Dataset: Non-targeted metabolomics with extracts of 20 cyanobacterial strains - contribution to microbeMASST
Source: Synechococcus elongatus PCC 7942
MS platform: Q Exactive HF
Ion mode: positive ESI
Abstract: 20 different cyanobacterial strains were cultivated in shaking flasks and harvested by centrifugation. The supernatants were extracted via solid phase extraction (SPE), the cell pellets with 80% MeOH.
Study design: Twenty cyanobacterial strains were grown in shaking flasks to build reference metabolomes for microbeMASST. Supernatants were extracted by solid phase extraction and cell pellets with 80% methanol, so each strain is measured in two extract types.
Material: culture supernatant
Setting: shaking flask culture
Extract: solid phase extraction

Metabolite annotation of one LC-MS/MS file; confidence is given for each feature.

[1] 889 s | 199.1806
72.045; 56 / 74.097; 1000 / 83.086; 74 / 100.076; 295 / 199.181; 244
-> Main product ions: 100.076 C5H10NO+, 83.086 C6H11+, 74.097 C4H12N+, 72.045 C3H6NO+. C11H23N2O+; most likely C11H22N2O as [M+H]+. No structure assigned. Likely class: Organic carbonic acids and derivatives.
Structure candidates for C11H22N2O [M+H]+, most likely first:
3-cyclohexyl-1,1-diethylurea, CCN(CC)C(=O)NC1CCCCC1 0.20
none of these 0.80

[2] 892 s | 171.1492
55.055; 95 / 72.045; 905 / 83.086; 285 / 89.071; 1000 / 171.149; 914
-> Assigned ions: 89.071 C3H9N2O+, 83.086 C6H11+, 72.045 C3H6NO+, 55.055 C4H7+. C9H19N2O+; most likely C9H18N2O as [M+H]+. No structure assigned.
Structure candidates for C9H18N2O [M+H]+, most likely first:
3-Cyclohexyl-1,1-dimethylurea, CN(C)C(=O)NC1CCCCC1 0.28
none of these 0.72

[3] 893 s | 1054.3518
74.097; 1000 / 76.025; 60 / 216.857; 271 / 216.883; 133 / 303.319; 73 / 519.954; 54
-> No confident match or formula.

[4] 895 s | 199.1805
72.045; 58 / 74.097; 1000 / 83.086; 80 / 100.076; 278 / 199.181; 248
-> Fragment formulas: 100.076 C5H10NO+, 83.086 C6H11+, 74.097 C4H12N+, 72.045 C3H6NO+. C11H23N2O+; most likely C11H22N2O as [M+H]+. No structure assigned. Likely class: Organic carbonic acids and derivatives.
Structure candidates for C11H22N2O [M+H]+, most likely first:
3-cyclohexyl-1,1-diethylurea, CCN(CC)C(=O)NC1CCCCC1 0.20
none of these 0.80

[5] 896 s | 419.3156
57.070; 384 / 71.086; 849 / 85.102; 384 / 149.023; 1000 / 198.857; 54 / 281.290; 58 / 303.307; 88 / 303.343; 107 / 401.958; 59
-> Assigned ions: 149.023 C8H5O3+, 85.102 C6H13+, 71.086 C5H11+, 57.070 C4H9+. Formula only (level 4): ion C26H43O4+; adduct uncertain.

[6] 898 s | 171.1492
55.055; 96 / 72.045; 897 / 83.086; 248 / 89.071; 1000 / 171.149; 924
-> Assigned ions: 89.071 C3H9N2O+, 83.086 C6H11+, 72.045 C3H6NO+, 55.055 C4H7+. C9H19N2O+; most likely C9H18N2O as [M+H]+. No structure assigned.
Structure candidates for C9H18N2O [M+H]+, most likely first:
3-Cyclohexyl-1,1-dimethylurea, CN(C)C(=O)NC1CCCCC1 0.28
none of these 0.72

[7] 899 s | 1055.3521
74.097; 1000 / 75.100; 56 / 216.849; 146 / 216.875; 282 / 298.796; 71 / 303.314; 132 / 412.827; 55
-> No confident match or formula.

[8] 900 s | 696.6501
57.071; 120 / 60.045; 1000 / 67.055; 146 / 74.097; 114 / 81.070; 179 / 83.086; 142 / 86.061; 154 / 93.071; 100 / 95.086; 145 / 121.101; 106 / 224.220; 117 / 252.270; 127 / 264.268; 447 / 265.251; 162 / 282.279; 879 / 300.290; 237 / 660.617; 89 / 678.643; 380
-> Fragments: 678.643 C43H84NO4+, 300.290 C18H38NO2+, 282.279 C18H36NO+, 86.061 C4H8NO+, 81.070 C6H9+, 60.045 C2H6NO+. [M+H]+ of Cer 43:1;O4, C43H85NO5.

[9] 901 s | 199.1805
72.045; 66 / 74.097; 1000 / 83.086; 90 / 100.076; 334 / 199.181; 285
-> Fragments: 100.076 C5H10NO+, 83.086 C6H11+, 74.097 C4H12N+. C11H23N2O+; most likely C11H22N2O as [M+H]+. No structure assigned.
Structure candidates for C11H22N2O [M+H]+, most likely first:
3-cyclohexyl-1,1-diethylurea, CCN(CC)C(=O)NC1CCCCC1 0.20
none of these 0.80

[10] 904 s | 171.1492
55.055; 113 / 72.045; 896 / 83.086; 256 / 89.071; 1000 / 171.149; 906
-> Main product ions: 89.071 C3H9N2O+, 83.086 C6H11+, 72.045 C3H6NO+, 55.055 C4H7+. C9H19N2O+; most likely C9H18N2O as [M+H]+. No structure assigned.
Structure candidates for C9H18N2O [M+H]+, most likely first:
3-Cyclohexyl-1,1-dimethylurea, CN(C)C(=O)NC1CCCCC1 0.28
none of these 0.72

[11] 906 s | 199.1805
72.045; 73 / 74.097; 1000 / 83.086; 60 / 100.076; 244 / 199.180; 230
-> Assigned ions: 100.076 C5H10NO+, 74.097 C4H12N+. C11H23N2O+; most likely C11H22N2O as [M+H]+. No structure assigned.
Structure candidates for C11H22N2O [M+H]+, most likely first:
3-cyclohexyl-1,1-diethylurea, CCN(CC)C(=O)NC1CCCCC1 0.20
none of these 0.80

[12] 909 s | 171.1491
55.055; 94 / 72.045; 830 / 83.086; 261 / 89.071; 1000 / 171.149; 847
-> Fragment formulas: 89.071 C3H9N2O+, 83.086 C6H11+, 72.045 C3H6NO+. C9H19N2O+; most likely C9H18N2O as [M+H]+. No structure assigned.
Structure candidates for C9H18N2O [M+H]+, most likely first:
3-Cyclohexyl-1,1-dimethylurea, CN(C)C(=O)NC1CCCCC1 0.28
none of these 0.72

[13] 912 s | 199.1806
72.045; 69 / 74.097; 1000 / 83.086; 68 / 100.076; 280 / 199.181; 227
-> Fragment formulas: 100.076 C5H10NO+, 74.097 C4H12N+. C11H23N2O+; most likely C11H22N2O as [M+H]+. No structure assigned.
Structure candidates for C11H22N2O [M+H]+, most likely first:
3-cyclohexyl-1,1-diethylurea, CCN(CC)C(=O)NC1CCCCC1 0.20
none of these 0.80

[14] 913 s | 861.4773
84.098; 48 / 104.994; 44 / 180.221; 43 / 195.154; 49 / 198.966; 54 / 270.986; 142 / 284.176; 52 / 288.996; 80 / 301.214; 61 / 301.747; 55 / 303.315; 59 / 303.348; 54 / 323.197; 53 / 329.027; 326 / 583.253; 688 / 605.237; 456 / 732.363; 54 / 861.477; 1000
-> Unassigned.

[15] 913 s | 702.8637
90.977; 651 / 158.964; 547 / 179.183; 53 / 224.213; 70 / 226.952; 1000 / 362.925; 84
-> No confident match or formula.

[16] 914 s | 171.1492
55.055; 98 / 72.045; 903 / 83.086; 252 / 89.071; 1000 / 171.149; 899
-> Fragment formulas: 89.071 C3H9N2O+, 72.045 C3H6NO+. C9H19N2O+; most likely C9H18N2O as [M+H]+. No structure assigned.
Structure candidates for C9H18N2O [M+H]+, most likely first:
3-Cyclohexyl-1,1-dimethylurea, CN(C)C(=O)NC1CCCCC1 0.28
none of these 0.72

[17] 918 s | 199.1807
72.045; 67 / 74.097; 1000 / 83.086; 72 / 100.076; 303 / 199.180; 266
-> Fragments: 100.076 C5H10NO+, 83.086 C6H11+, 74.097 C4H12N+, 72.045 C3H6NO+. C11H23N2O+; most likely C11H22N2O as [M+H]+. No structure assigned.
Structure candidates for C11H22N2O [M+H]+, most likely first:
3-cyclohexyl-1,1-diethylurea, CCN(CC)C(=O)NC1CCCCC1 0.20
none of these 0.80

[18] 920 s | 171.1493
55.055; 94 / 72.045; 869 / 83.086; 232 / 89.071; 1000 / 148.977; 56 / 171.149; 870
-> Main product ions: 89.071 C3H9N2O+, 83.086 C6H11+, 72.045 C3H6NO+, 55.055 C4H7+. C9H19N2O+; most likely C9H18N2O as [M+H]+. No structure assigned.
Structure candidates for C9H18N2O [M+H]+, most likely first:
3-Cyclohexyl-1,1-dimethylurea, CN(C)C(=O)NC1CCCCC1 0.28
none of these 0.72

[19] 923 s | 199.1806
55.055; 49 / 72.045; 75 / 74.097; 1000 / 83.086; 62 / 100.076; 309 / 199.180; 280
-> Peaks explained: 100.076 C5H10NO+, 83.086 C6H11+, 74.097 C4H12N+, 72.045 C3H6NO+. C11H23N2O+; most likely C11H22N2O as [M+H]+. No structure assigned. Likely class: Organic carbonic acids and derivatives.
Structure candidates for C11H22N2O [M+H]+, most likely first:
3-cyclohexyl-1,1-diethylurea, CCN(CC)C(=O)NC1CCCCC1 0.20
none of these 0.80

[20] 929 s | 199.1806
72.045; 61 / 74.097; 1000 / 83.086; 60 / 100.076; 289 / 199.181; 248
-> Fragments: 100.076 C5H10NO+, 83.086 C6H11+, 74.097 C4H12N+, 72.045 C3H6NO+. C11H23N2O+; most likely C11H22N2O as [M+H]+. No structure assigned. Likely class: Organic carbonic acids and derivatives.
Structure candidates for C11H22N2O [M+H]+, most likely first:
3-cyclohexyl-1,1-diethylurea, CCN(CC)C(=O)NC1CCCCC1 0.20
none of these 0.80

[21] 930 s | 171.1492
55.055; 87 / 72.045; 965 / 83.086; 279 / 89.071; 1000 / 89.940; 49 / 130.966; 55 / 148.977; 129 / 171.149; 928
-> Peaks explained: 89.071 C3H9N2O+, 83.086 C6H11+, 72.045 C3H6NO+, 55.055 C4H7+. C9H19N2O+; most likely C9H18N2O as [M+H]+. No structure assigned.
Structure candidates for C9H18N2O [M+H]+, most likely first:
3-Cyclohexyl-1,1-dimethylurea, CN(C)C(=O)NC1CCCCC1 0.28
none of these 0.72

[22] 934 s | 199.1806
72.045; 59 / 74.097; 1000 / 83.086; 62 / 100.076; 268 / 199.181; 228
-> Main product ions: 100.076 C5H10NO+, 74.097 C4H12N+. C11H23N2O+; most likely C11H22N2O as [M+H]+. No structure assigned. Likely class: Organic carbonic acids and derivatives.
Structure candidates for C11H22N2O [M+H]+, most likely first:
3-cyclohexyl-1,1-diethylurea, CCN(CC)C(=O)NC1CCCCC1 0.20
none of these 0.80

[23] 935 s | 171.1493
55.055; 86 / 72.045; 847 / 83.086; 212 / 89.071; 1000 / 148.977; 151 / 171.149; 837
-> Fragment formulas: 89.071 C3H9N2O+, 83.086 C6H11+, 72.045 C3H6NO+, 55.055 C4H7+. C9H19N2O+; most likely C9H18N2O as [M+H]+. No structure assigned.
Structure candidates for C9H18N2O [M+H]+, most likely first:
3-Cyclohexyl-1,1-dimethylurea, CN(C)C(=O)NC1CCCCC1 0.28
none of these 0.72

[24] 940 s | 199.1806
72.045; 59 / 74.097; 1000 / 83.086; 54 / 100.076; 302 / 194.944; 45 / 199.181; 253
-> Fragments: 100.076 C5H10NO+, 83.086 C6H11+, 74.097 C4H12N+, 72.045 C3H6NO+. C11H23N2O+; most likely C11H22N2O as [M+H]+. No structure assigned. Likely class: Organic carbonic acids and derivatives.
Structure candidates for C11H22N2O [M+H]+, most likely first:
3-cyclohexyl-1,1-diethylurea, CCN(CC)C(=O)NC1CCCCC1 0.20
none of these 0.80

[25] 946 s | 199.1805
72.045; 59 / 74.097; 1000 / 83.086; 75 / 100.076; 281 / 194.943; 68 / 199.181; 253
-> Assigned ions: 100.076 C5H10NO+, 74.097 C4H12N+. C11H23N2O+; most likely C11H22N2O as [M+H]+. No structure assigned. Likely class: Organic carbonic acids and derivatives.
Structure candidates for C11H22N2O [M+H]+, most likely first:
3-cyclohexyl-1,1-diethylurea, CCN(CC)C(=O)NC1CCCCC1 0.20
none of these 0.80

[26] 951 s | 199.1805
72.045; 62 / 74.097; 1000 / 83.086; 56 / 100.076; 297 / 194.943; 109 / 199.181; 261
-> Peaks explained: 100.076 C5H10NO+, 74.097 C4H12N+, 72.045 C3H6NO+. C11H23N2O+; most likely C11H22N2O as [M+H]+. No structure assigned. Likely class: Organic carbonic acids and derivatives.
Structure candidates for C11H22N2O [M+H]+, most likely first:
3-cyclohexyl-1,1-diethylurea, CCN(CC)C(=O)NC1CCCCC1 0.20
none of these 0.80

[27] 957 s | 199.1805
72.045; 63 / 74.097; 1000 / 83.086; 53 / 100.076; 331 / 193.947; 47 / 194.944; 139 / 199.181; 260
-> C11H23N2O+; most likely C11H22N2O as [M+H]+. No structure assigned. Likely class: Organic carbonic acids and derivatives.
Structure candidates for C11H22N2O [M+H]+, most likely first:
3-cyclohexyl-1,1-diethylurea, CCN(CC)C(=O)NC1CCCCC1 0.20
none of these 0.80

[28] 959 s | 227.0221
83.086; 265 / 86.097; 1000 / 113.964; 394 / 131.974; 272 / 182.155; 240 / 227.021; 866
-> Not annotated.

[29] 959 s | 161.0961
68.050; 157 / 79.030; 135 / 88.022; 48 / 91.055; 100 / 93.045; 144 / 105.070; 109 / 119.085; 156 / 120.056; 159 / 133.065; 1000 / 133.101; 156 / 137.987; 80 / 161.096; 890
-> Fragments: 133.101 C10H13+, 133.065 C9H9O+, 119.085 C9H11+, 105.070 C8H9+, 91.055 C7H7+. Ion formula C11H13O+; adduct and structure open.
Structure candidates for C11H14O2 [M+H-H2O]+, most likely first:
3-(4-ethylphenyl)propanoic Acid, CCc1ccc(CCC(=O)O)cc1 0.12
Ethyl 3-phenylpropionate, CCOC(=O)CCc1ccccc1 0.06
none of these 0.82
